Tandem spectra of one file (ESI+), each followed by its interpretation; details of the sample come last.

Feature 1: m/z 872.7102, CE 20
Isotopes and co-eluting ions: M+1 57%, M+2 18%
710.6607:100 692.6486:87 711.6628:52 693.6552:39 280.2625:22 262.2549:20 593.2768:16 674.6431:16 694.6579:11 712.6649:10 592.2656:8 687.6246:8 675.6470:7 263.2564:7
Likely formula C50H97NO10 ([M+H]+, ion C50H98NO10+). Likely class: Sphingolipids. Estimated probability 0.98. Retention 348 s.
Peaks: 711.6628 = C48H87O3+ (C2H11NO7 lost) | 710.6607 = C48H86O3+• | 693.6552 = C48H85O2+ (C2H13NO8 lost) | 692.6486 = C48H84O2+• | 674.6431 = C44H84NO3+ (C6H14O7 lost) | 280.2625 = C18H34NO+ | 262.2549 = C18H32N+

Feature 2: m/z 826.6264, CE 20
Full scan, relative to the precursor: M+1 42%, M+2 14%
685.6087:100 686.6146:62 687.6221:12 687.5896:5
[M+H]+ of PE 42:3, C47H88NO8P (rule-based lipid annotation). Retention 348 s.

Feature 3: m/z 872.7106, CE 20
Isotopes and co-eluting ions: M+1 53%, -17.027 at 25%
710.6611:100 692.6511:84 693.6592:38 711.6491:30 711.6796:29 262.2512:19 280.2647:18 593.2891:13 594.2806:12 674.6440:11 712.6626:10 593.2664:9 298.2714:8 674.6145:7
Likely formula C50H97NO10 ([M+H]+, ion C50H98NO10+). Likely class: Sphingolipids. Estimated probability 0.92. Retention 349 s.
Peaks: 712.6626 = C47H86NO3+ (C3H12O7 lost) | 711.6491 = C44H87O6+ (C6H11NO4 lost) | 710.6611 = C48H86O3+• | 693.6592 = C48H85O2+ (C2H13NO8 lost) | 692.6511 = C48H84O2+• | 674.6440 = C44H84NO3+ (C6H14O7 lost) | 280.2647 = C18H34NO+

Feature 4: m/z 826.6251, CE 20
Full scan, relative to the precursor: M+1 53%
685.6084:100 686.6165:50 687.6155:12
Level 3: PE 42:3 | C47H88NO8P | [M+H]+. Retention 349 s.

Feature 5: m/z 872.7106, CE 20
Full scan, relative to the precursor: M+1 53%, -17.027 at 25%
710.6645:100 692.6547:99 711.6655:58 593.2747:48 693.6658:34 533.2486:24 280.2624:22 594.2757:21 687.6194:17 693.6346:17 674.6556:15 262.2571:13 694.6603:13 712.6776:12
Likely formula C50H97NO10 ([M+H]+, ion C50H98NO10+). Likely class: Sphingolipids. Estimated probability 0.95. Retention 350 s.
Peaks: 712.6776 = C48H88O3+• | 711.6655 = C48H87O3+ (C2H11NO7 lost) | 710.6645 = C44H88NO5+ (C6H10O5 lost) | 692.6547 = C44H86NO4+ (C6H12O6 lost) | 280.2624 = C18H34NO+

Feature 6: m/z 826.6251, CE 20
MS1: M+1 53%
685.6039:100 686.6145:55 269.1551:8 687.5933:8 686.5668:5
Ion formula C47H89NO8P+; adduct and structure open. Likely class: Glycerophospholipids. Estimated probability 1.00. Retention 350 s.
Peaks: 687.5933 = C44H79O5+ (C3H10NO3P lost) | 269.1551 = C18H21O2+

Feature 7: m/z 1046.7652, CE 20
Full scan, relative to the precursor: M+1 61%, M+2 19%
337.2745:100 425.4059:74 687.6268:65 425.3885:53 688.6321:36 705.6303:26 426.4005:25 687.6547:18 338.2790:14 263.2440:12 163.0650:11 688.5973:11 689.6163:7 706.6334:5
No confident match or formula. Retention 350 s.

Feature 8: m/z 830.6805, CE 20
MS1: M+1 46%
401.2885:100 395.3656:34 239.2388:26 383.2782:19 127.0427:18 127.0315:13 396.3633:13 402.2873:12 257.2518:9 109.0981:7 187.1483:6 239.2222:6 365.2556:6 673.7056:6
Likely formula C51H88O7 ([M+NH4]+, ion C51H92NO7+). Likely class: Steroids and steroid derivatives. Estimated probability 0.94. Retention 351 s.
Peaks: 402.2873 = C21H40NO6+ | 401.2885 = C22H41O6+ | 396.3633 = C28H46N+ | 383.2782 = C22H39O5+ | 365.2556 = C18H37O7+ | 239.2388 = C16H31O+ | 187.1483 = C14H19+
Chance of each structure for C51H88O7 [M+NH4]+: CCCCCCCCCCCCCCCC(=O)OCC1OC(OC2CCC3(C)C(CC=C4C3CCC3(C)C4CCC3C(C)C=CC(CC)C(C)C)C2)C(O)C(O)C1O (30%) | something else (70%)

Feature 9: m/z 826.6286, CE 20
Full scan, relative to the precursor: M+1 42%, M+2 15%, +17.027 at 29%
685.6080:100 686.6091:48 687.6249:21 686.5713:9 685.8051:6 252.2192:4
Likely formula C47H88NO8P ([M+H]+, ion C47H89NO8P+). Likely class: Glycerophospholipids. Estimated probability 0.96. Retention 351 s.
Peaks: 686.5713 = C43H76NO5+ (C4H13O3P lost)

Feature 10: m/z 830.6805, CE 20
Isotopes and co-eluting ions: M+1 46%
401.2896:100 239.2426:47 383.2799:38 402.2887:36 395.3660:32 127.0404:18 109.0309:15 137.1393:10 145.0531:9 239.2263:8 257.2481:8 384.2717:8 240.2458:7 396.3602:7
Likely formula C51H88O7 ([M+NH4]+, ion C51H92NO7+). Likely class: Steroids and steroid derivatives. Estimated probability 0.96. Retention 352 s.
Peaks: 401.2896 = C22H41O6+ | 395.3660 = C29H47+ | 384.2717 = C28H34N+ | 383.2799 = C22H39O5+ | 257.2481 = C16H33O2+
Chance of each structure for C51H88O7 [M+NH4]+: CCCCCCCCCCCCCCCC(=O)OCC1OC(OC2CCC3(C)C(CC=C4C3CCC3(C)C4CCC3C(C)C=CC(CC)C(C)C)C2)C(O)C(O)C1O (30%) | something else (70%)

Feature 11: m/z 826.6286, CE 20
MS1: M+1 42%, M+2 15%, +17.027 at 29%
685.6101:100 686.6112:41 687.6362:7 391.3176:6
Lipid: PE 42:3 (C47H88NO8P, [M+H]+). Retention 352 s.

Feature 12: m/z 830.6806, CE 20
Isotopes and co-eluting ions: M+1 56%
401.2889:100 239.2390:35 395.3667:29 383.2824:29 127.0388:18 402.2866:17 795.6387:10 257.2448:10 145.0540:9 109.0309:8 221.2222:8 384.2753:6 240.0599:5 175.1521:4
Ion formula C51H92NO7+; adduct and structure open. Likely class: Steroids and steroid derivatives. Estimated probability 0.99. Retention 353 s.
Peaks: 402.2866 = C21H40NO6+ | 401.2889 = C22H41O6+ | 395.3667 = C29H47+ | 384.2753 = C21H38NO5+ | 239.2390 = C16H31O+ | 127.0388 = C6H7O3+

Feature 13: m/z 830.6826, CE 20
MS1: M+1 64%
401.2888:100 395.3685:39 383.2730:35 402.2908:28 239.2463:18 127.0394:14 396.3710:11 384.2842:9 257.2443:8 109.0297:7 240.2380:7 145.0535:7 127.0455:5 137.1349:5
Likely formula C51H88O7 ([M+NH4]+, ion C51H92NO7+). Likely class: Steroids and steroid derivatives. Estimated probability 0.94. Retention 354 s.
Peaks: 401.2888 = C22H41O6+ | 395.3685 = C29H47+ | 383.2730 = C29H35+ | 127.0394 = C6H7O3+ | 109.0297 = C6H5O2+
Chance of each structure for C51H88O7 [M+NH4]+: CCCCCCCCCCCCCCCC(=O)OCC1OC(OC2CCC3(C)C(CC=C4C3CCC3(C)C4CCC3C(C)C=CC(CC)C(C)C)C2)C(O)C(O)C1O (30%) | something else (70%)

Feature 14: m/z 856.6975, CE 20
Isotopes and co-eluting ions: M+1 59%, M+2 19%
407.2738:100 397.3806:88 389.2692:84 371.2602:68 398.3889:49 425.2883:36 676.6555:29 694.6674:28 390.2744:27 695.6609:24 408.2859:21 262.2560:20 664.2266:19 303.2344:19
Ion formula C53H94NO7+; adduct and structure open. Likely class: Steroids and steroid derivatives. Estimated probability 0.98. Retention 356 s.
Peaks: 694.6674 = C48H86O2+• | 676.6555 = C48H84O+• | 425.2883 = C24H41O6+ | 408.2859 = C24H40O5+• | 407.2738 = C31H35+ | 389.2692 = C24H37O4+ | 371.2602 = C24H35O3+ | 303.2344 = C20H31O2+

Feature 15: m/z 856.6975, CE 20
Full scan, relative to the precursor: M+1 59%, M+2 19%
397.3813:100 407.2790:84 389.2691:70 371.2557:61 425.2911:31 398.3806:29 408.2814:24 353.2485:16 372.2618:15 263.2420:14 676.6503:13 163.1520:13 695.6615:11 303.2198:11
Ion formula C53H94NO7+; adduct and structure open. Likely class: Steroids and steroid derivatives. Estimated probability 0.98. Retention 356 s.
Peaks: 695.6615 = C47H85NO2+• | 676.6503 = C48H84O+• | 425.2911 = C24H41O6+ | 407.2790 = C24H39O5+ | 398.3806 = C28H48N+ | 397.3813 = C29H49+ | 389.2691 = C24H37O4+ | 353.2485 = C24H33O2+ | 303.2198 = C19H29NO2+•

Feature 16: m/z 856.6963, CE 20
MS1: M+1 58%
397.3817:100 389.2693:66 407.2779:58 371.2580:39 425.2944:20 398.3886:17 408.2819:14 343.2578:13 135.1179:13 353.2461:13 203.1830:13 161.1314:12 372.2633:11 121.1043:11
Ion formula C53H94NO7+; adduct and structure open. Likely class: Steroids and steroid derivatives. Estimated probability 0.98. Retention 359 s.
Peaks: 425.2944 = C27H39NO3+• | 407.2779 = C24H39O5+ | 397.3817 = C29H49+ | 389.2693 = C24H37O4+ | 371.2580 = C24H35O3+ | 135.1179 = C10H15+

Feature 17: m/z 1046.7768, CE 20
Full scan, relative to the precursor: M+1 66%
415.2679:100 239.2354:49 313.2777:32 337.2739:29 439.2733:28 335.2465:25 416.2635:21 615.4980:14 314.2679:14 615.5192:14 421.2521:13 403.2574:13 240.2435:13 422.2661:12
Unknown. Retention 360 s.

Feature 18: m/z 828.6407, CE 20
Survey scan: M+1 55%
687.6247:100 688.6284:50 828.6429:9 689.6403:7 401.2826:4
[M+H]+ of PE 42:2, C47H90NO8P (rule-based lipid annotation). Retention 361 s.
Peaks: 828.6429 = C47H91NO8P+ (precursor) | 688.6284 = C44H82NO4+ (C3H9O4P lost)

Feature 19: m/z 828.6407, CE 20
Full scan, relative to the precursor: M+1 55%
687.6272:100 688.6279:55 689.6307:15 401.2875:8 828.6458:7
[M+H]+ of PE 42:2, C47H90NO8P (rule-based lipid annotation). Retention 362 s.
Peaks: 828.6458 = C47H91NO8P+ (precursor) | 688.6279 = C44H82NO4+ (C3H9O4P lost) | 687.6272 = C45H83O4+ (C2H8NO4P lost)

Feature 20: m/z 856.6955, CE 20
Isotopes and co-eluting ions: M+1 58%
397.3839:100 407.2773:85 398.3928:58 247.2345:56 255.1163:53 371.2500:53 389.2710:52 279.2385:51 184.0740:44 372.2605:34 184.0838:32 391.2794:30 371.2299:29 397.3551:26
No confident match or formula. Retention 362 s.

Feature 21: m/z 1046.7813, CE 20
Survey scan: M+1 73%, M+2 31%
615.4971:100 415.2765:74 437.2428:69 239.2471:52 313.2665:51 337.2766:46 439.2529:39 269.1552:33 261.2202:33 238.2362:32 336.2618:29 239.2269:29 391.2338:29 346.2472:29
Not annotated. Retention 363 s.

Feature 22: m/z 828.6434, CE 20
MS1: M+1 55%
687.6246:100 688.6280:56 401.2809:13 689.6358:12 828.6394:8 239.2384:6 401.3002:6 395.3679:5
[M+H]+ of PE 42:2, C47H90NO8P (rule-based lipid annotation). Retention 364 s.
Peaks: 688.6280 = C44H82NO4+ (C3H9O4P lost) | 401.2809 = C22H42O4P+ | 395.3679 = C29H47+ | 239.2384 = C16H31O+

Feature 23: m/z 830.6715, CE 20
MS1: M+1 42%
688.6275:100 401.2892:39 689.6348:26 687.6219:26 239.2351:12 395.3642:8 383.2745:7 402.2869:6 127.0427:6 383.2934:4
No confident match or formula. Retention 364 s.

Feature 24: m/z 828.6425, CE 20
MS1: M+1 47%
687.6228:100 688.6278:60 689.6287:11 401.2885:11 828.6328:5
Likely formula C47H90NO8P ([M+H]+, ion C47H91NO8P+). Likely class: Glycerophospholipids. Estimated probability 0.98. Retention 366 s.
Peaks: 688.6278 = C44H82NO4+ (C3H9O4P lost)

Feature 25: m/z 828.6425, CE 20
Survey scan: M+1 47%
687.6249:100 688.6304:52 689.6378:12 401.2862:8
Lipid: PE 42:2 (C47H90NO8P, [M+H]+). Retention 367 s.
Peaks: 401.2862 = C29H37O+

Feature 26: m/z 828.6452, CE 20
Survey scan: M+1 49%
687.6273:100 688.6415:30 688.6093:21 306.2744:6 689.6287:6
phosphatidylethanolamine; PE 42:2; C47H90NO8P; [M+H]+. Retention 368 s.
Peaks: 688.6415 = C41H87NO4P+ (C6H4O4 lost) | 687.6273 = C45H83O4+ (C2H8NO4P lost)

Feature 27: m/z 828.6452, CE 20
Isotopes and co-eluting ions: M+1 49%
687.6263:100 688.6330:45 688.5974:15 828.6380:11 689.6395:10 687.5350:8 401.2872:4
PE 42:2, C47H90NO8P, [M+H]+; phosphatidylethanolamine by its class-specific fragments. Retention 368 s.
Peaks: 687.6263 = C45H83O4+ (C2H8NO4P lost) | 687.5350 = C39H76O7P+ (C8H15NO lost) | 401.2872 = C29H37O+

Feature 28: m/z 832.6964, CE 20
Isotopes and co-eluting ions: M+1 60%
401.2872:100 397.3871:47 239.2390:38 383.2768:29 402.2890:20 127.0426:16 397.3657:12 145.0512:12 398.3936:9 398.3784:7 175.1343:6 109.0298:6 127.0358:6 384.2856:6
Likely formula C51H90O7 ([M+NH4]+, ion C51H94NO7+). Likely class: Steroids and steroid derivatives. Estimated probability 0.95. Retention 369 s.
Peaks: 401.2872 = C29H37O+ | 398.3784 = C28H48N+ | 239.2390 = C16H31O+ | 175.1343 = C9H19O3+
Chance of each structure for C51H90O7 [M+NH4]+: CCC(CCC(C)C1CCC2C3CC=C4CC(OC5OC(COC(=O)CCCCCCCCCCCCC(C)C)C(O)C(O)C5O)CCC4(C)C3CCC12C)C(C)C (6%) | CCCCCCCCCCCCCCCC(=O)OC1C(OC2CCC3(C)C(=CCC4C3CCC3(C)C(C(C)CCC(CC)C(C)C)CCC43)C2)OC(CO)C(O)C1O (5%) | CCCCCCCCCCCCCCCC(=O)OC1C(CO)OC(OC2CCC3(C)C(=CCC4C3CCC3(C)C(C(C)CCC(CC)C(C)C)CCC43)C2)C(O)C1O (4%) | CCCCCCCCCCCCCCCC(=O)OCC1OC(OC2C=C3CCC4C(CCC5(C)C(C(C)CCC(CC)C(C)C)CCC45)C3(C)CC2)C(O)C(O)C1O (in silico) (3%) | something else (82%)

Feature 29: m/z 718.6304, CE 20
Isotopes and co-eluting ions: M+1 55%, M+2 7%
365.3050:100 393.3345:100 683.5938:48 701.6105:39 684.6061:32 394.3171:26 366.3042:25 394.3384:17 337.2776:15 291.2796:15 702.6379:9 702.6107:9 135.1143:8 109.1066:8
diacylglycerol; DG 20:2_22:2; C45H80O5; [M+NH4]+. Retention 369 s.
Peaks: 701.6105 = C45H81O5+ (NH3 lost) | 684.6061 = C45H80O4+• | 365.3050 = C23H41O3+ | 337.2776 = C24H35N+•

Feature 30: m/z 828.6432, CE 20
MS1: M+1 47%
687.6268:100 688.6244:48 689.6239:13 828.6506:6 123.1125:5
Level 3: PE 42:2 | C47H90NO8P | [M+H]+. Retention 370 s.
Peaks: 828.6506 = C47H91NO8P+ (precursor) | 689.6239 = C41H86O5P+ (C6H5NO3 lost) | 688.6244 = C44H82NO4+ (C3H9O4P lost) | 687.6268 = C45H83O4+ (C2H8NO4P lost)

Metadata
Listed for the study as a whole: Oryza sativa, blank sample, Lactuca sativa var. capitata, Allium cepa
Instrument: Waters Xevo G2 Q-Tof
Run details: growth med: soil (promix and vermiculite); organism: Lagenaria siceraria; tissue: leaf, stem
Title: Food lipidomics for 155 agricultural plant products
